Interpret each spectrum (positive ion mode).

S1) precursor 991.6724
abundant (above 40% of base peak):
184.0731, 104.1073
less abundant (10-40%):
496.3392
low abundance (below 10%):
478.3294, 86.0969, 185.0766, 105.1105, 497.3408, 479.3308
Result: Ion formula C48H101N2O14P2+; adduct and structure open. Likely class: Glycerophospholipids. Retention 2908 s.
Annotated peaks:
86.0969: C5H12N+
104.1073: C5H14NO+
184.0731: C5H15NO4P+
478.3294: C24H49NO6P+
496.3392: C24H51NO7P+

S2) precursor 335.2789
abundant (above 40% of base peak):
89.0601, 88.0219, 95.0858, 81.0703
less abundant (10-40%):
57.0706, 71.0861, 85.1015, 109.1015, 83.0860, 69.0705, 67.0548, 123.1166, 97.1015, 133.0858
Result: Ion C18H39O5+, likely [M+H]+ of C18H38O5; structure open. Retention 2905 s.
Annotated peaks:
57.0706: C4H9+
67.0548: C5H7+
69.0705: C5H9+
71.0861: C5H11+
81.0703: C6H9+
83.0860: C6H11+
85.1015: C6H13+
95.0858: C7H11+
97.1015: C7H13+
109.1015: C8H13+
123.1166: C9H15+
Candidates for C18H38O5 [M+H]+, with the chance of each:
2-[2-[2-(2-decoxyethoxy)ethoxy]ethoxy]ethanol, CCCCCCCCCCOCCOCCOCCOCCO (22%)
not listed (78%)

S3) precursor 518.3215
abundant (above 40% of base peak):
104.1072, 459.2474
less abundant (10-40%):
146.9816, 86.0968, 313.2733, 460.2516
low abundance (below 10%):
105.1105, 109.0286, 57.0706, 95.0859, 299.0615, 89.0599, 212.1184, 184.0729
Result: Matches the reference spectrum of LPC 16:0: C24H50NO7P, ion [M+Na]+. Retention 2905 s.
Annotated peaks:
57.0706: C4H9+
86.0968: C5H12N+
95.0859: C7H11+
104.1072: C5H14NO+
146.9816: C2H5NaO4P+
313.2733: C19H37O3+
459.2474: C21H41NaO7P+ (C3H9N lost)

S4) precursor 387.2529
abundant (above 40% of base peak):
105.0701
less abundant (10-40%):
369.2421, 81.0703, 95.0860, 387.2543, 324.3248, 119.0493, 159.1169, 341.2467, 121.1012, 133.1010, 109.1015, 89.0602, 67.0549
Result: Ion formula C24H35O4+; adduct and structure open. Retention 2882 s.
Annotated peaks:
67.0549: C5H7+
81.0703: C6H9+
95.0860: C7H11+
105.0701: C8H9+
109.1015: C8H13+
119.0493: C8H7O+
121.1012: C9H13+
133.1010: C10H13+
159.1169: C12H15+
369.2421: C24H33O3+ (H2O lost)
387.2543: C24H35O4+ (precursor)

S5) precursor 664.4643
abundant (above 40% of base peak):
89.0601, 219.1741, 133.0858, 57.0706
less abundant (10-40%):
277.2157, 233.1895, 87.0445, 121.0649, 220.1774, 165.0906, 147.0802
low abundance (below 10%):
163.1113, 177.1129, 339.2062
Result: Ion C34H66NO11+, likely [M+NH4]+ of C34H62O11; structure open. Retention 2886 s.
Annotated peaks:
57.0706: C4H9+
87.0445: C4H7O2+
89.0601: C4H9O2+
121.0649: C8H9O+
133.0858: C6H13O3+
147.0802: C10H11O+
163.1113: C11H15O+
165.0906: C10H13O2+
177.1129: C8H17O4+
219.1741: C15H23O+
233.1895: C16H25O+
277.2157: C18H29O2+
Candidates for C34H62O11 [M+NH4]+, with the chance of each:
Oxtoxynol-10, CC(C)(C)CC(C)(C)c1ccc(OCCOCCOCCOCCOCCOCCOCCOCCOCCOCCO)cc1 (48%)
CCCCCCCCc1ccc(OCCOCCOCCOCCOCCOCCOCCOCCOCCOCCO)cc1 (10%)
not listed (42%)

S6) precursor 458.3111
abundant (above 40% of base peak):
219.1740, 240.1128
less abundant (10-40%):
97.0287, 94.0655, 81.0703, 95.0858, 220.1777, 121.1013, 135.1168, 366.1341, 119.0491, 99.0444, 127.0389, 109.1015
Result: Ion formula C24H44NO7+; adduct and structure open. Retention 2881 s.
Annotated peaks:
81.0703: C6H9+
95.0858: C7H11+
97.0287: C5H5O2+
99.0444: C5H7O2+
109.1015: C8H13+
119.0491: C8H7O+
121.1013: C9H13+
127.0389: C6H7O3+
135.1168: C10H15+
219.1740: C15H23O+

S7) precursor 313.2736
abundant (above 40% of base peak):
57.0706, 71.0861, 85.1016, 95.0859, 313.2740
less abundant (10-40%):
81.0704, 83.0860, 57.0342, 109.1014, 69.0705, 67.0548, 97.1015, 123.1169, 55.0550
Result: Lipid MG 16:0 (C19H38O4, [M+H-H2O]+); chains and positions are not fixed. Retention 2875 s.
Annotated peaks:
55.0550: C4H7+
57.0342: C3H5O+
57.0706: C4H9+
67.0548: C5H7+
69.0705: C5H9+
71.0861: C5H11+
81.0704: C6H9+
83.0860: C6H11+
85.1016: C6H13+
95.0859: C7H11+
97.1015: C7H13+
109.1014: C8H13+
123.1169: C9H15+
313.2740: C19H37O3+ (precursor)

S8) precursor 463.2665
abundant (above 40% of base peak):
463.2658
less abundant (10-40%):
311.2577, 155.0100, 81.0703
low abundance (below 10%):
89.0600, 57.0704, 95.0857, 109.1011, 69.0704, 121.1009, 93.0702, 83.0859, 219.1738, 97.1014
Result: Ion C24H40NaO7+, likely [M+Na]+ of C24H40O7; structure open. Another ion of the same compound would help confirm this. Retention 2913 s.
Annotated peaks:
57.0704: C4H9+
69.0704: C5H9+
81.0703: C6H9+
83.0859: C6H11+
93.0702: C7H9+
95.0857: C7H11+
97.1014: C7H13+
109.1011: C8H13+
121.1009: C9H13+
219.1738: C15H23O+
311.2577: C19H35O3+
463.2658: C24H40NaO7+ (precursor)

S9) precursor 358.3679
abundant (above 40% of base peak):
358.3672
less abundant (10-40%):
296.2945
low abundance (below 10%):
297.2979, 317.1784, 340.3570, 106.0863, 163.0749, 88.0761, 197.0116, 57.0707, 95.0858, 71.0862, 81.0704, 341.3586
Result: Ion formula C22H48NO2+; adduct and structure open. Retention 2875 s.
Annotated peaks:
57.0707: C4H9+
71.0862: C5H11+
81.0704: C6H9+
95.0858: C7H11+
296.2945: C19H38NO+ (C3H10O lost)
340.3570: C22H46NO+ (H2O lost)
358.3672: C22H48NO2+ (precursor)

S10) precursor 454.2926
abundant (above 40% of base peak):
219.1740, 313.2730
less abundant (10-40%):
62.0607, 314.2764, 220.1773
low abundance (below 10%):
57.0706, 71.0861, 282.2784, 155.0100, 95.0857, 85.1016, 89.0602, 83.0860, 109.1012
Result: lysophosphatidylethanolamine; LPE 16:0; C21H44NO7P; [M+H]+. Retention 2893 s.
Annotated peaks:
57.0706: C4H9+
62.0607: C2H8NO+
71.0861: C5H11+
83.0860: C6H11+
85.1016: C6H13+
89.0602: C4H9O2+
95.0857: C7H11+
155.0100: C3H8O5P+
219.1740: C15H23O+

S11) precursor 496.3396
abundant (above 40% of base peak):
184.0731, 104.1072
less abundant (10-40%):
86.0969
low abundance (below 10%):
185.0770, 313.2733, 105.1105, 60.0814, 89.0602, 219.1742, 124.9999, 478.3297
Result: Level 3: LPC 16:0 | C24H50NO7P | [M+H]+. Retention 2899 s.
Annotated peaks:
86.0969: C5H12N+
104.1072: C5H14NO+
184.0731: C5H15NO4P+
313.2733: C19H37O3+

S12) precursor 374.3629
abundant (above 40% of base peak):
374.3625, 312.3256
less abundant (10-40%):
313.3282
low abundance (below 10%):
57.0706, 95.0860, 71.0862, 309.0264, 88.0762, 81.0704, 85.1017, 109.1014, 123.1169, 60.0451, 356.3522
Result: Tentative composition C22H48NO3+. Retention 2880 s.
Annotated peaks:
57.0706: C4H9+
60.0451: C2H6NO+
71.0862: C5H11+
81.0704: C6H9+
85.1017: C6H13+
88.0762: C4H10NO+
95.0860: C7H11+
109.1014: C8H13+
123.1169: C9H15+
312.3256: C20H42NO+ (C2H6O2 lost)
356.3522: C22H46NO2+ (H2O lost)
374.3625: C22H48NO3+ (precursor)

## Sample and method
Organism or sample type: Nelumbo nucifera
Acquired on: Q Exactive
Study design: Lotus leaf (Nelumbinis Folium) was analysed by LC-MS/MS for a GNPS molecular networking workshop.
Method: Q Exactive
Material: leaf
Dataset: Workshop molecular network
